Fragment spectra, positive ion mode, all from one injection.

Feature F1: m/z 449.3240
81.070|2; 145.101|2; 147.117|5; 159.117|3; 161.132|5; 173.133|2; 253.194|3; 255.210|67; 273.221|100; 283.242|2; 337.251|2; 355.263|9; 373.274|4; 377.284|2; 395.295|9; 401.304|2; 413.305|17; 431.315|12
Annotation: Composition C27H45O5+; not identified further. (p = 0.99). Elutes at 6.4 min.

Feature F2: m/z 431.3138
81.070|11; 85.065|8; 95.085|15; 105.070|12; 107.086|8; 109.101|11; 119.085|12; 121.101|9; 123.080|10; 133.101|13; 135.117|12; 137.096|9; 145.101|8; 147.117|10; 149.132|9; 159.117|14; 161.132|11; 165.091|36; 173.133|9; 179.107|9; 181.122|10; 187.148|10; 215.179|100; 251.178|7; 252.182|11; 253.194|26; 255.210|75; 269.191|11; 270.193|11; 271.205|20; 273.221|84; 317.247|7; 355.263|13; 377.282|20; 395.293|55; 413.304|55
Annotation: Composition C27H43O4+; not identified further. (p = 1.00). Elutes at 6.5 min.

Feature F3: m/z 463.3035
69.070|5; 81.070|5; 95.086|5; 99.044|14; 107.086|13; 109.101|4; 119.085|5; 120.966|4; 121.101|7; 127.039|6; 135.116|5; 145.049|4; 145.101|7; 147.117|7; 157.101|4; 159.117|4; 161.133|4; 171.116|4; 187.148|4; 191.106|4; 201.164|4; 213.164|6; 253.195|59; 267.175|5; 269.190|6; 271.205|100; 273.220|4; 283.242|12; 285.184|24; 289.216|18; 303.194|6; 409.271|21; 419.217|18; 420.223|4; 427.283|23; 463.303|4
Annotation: Composition C27H43O6+; not identified further. (p = 1.00). Elutes at 6.5 min.

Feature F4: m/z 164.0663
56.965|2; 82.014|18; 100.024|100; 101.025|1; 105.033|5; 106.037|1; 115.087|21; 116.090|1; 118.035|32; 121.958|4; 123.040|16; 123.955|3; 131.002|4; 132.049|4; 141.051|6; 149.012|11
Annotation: No confident match or formula. Elutes at 6.5 min.

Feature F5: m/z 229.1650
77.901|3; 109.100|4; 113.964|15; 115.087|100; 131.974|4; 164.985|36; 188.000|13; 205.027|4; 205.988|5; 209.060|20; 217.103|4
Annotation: Composition C10H21N4O2+; not identified further. (p = 0.99). Elutes at 6.5 min.

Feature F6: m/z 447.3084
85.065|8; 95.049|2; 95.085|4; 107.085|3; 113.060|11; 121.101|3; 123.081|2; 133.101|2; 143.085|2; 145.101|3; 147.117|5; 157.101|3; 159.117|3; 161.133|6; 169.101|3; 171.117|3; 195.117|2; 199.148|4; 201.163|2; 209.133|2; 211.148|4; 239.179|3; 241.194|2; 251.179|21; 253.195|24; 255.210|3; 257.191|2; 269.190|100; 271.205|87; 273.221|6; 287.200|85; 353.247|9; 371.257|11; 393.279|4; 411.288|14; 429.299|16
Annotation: Composition C27H43O5+; not identified further. (p = 1.00). Elutes at 6.5 min.

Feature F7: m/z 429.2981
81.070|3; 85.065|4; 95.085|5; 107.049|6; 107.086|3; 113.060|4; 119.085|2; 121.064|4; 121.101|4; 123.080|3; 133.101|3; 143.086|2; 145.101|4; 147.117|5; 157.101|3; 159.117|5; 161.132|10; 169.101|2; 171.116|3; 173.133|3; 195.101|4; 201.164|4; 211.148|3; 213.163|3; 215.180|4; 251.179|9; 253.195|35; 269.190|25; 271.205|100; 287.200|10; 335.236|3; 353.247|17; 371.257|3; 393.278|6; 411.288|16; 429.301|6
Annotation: Main product ions: 353.247 C24H33O2+, 271.205 C19H27O+, 269.190 C19H25O+, 253.195 C19H25+. Composition C27H41O4+; not identified further. (p = 1.00) May be an in-source fragment of F6. Elutes at 6.5 min.

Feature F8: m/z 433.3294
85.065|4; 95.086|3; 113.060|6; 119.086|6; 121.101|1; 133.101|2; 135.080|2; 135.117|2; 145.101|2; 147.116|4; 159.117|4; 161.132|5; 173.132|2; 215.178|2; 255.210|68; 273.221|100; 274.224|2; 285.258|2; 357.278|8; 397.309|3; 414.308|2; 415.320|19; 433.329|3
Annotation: Assigned ions: 273.221 C19H29O+, 255.210 C19H27+. Composition C27H45O4+; not identified further. (p = 1.00). Elutes at 6.5 min.

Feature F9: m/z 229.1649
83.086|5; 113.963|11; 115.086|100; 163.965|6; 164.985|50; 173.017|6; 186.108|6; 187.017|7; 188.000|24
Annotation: Fragment formulas: 115.086 C5H11N2O+, 83.086 C6H11+. Composition C10H21N4O2+; not identified further. (p = 0.99). Elutes at 6.6 min.

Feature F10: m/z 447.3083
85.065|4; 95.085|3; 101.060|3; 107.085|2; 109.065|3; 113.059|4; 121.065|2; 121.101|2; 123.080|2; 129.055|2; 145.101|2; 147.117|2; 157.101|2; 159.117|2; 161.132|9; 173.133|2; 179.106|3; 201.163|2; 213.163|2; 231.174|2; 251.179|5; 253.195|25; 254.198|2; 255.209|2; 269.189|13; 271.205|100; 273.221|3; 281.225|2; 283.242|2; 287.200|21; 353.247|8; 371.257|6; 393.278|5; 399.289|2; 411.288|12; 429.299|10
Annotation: Composition C27H43O5+; not identified further. (p = 1.00). Elutes at 6.6 min.

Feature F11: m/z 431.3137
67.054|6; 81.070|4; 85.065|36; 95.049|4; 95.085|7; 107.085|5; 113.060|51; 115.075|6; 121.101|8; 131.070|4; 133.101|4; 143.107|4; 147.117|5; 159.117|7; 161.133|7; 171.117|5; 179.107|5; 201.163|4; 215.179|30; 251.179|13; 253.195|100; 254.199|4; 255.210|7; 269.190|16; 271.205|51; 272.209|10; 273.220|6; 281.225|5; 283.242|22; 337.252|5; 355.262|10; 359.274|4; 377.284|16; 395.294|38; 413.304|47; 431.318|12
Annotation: Ion formula probably C27H43O4+. (p = 0.81). Elutes at 6.6 min.

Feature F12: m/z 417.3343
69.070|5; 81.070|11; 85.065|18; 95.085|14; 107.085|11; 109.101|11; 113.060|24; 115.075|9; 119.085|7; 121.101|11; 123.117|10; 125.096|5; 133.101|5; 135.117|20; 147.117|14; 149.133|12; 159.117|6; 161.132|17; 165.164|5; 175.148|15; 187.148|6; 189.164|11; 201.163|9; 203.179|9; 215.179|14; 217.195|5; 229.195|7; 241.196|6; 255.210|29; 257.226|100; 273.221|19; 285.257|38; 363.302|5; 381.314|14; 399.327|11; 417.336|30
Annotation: Composition C27H45O3+; not identified further. (p = 1.00). Elutes at 6.6 min.

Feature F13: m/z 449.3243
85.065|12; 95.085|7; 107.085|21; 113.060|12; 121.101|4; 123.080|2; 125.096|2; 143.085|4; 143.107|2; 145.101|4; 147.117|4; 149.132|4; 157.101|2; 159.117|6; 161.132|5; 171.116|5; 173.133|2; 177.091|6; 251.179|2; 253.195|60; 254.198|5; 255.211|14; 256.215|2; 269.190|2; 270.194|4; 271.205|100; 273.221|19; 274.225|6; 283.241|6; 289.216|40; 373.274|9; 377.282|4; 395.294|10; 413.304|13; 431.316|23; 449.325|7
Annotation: Composition C27H45O5+; not identified further. (p = 1.00). Elutes at 6.7 min.

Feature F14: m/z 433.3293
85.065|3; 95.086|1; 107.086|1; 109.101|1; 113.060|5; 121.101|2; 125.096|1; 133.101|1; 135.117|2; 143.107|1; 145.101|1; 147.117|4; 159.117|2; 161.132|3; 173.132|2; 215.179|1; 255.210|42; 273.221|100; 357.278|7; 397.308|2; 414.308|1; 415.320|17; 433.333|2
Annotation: Composition C27H45O4+; not identified further. (p = 1.00). Elutes at 6.7 min.

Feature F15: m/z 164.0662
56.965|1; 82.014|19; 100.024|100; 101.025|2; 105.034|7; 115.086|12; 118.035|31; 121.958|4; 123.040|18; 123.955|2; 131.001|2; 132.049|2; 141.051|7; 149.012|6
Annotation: No annotation. Elutes at 6.7 min.

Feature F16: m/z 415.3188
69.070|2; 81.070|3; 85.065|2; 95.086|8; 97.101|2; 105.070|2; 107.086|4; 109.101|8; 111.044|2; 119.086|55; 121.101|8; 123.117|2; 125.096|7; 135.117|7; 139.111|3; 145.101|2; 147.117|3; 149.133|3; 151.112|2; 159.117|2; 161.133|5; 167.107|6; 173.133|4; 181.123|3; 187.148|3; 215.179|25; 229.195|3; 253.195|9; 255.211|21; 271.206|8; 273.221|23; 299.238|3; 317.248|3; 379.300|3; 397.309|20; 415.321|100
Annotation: Composition C27H43O3+; not identified further. (p = 1.00). Elutes at 6.7 min.

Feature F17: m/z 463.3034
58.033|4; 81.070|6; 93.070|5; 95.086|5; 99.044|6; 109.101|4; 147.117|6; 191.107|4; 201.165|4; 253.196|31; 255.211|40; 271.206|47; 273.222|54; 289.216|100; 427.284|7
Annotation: Composition C27H43O6+; not identified further. (p = 1.00). Elutes at 6.7 min.

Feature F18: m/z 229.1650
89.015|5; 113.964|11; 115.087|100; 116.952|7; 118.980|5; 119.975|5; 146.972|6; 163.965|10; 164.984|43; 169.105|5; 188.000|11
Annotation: Composition C10H21N4O2+; not identified further. (p = 0.99). Elutes at 6.8 min.

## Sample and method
Organism: Ovis aries
MS platform: Q Exactive
Preparation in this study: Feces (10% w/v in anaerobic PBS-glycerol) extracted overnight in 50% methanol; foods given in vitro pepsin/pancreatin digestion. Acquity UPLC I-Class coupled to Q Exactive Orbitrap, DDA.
Extract: 50% methanol
Method: LC-MS/MS, Q Exactive, DDA
Material: feces
Dataset: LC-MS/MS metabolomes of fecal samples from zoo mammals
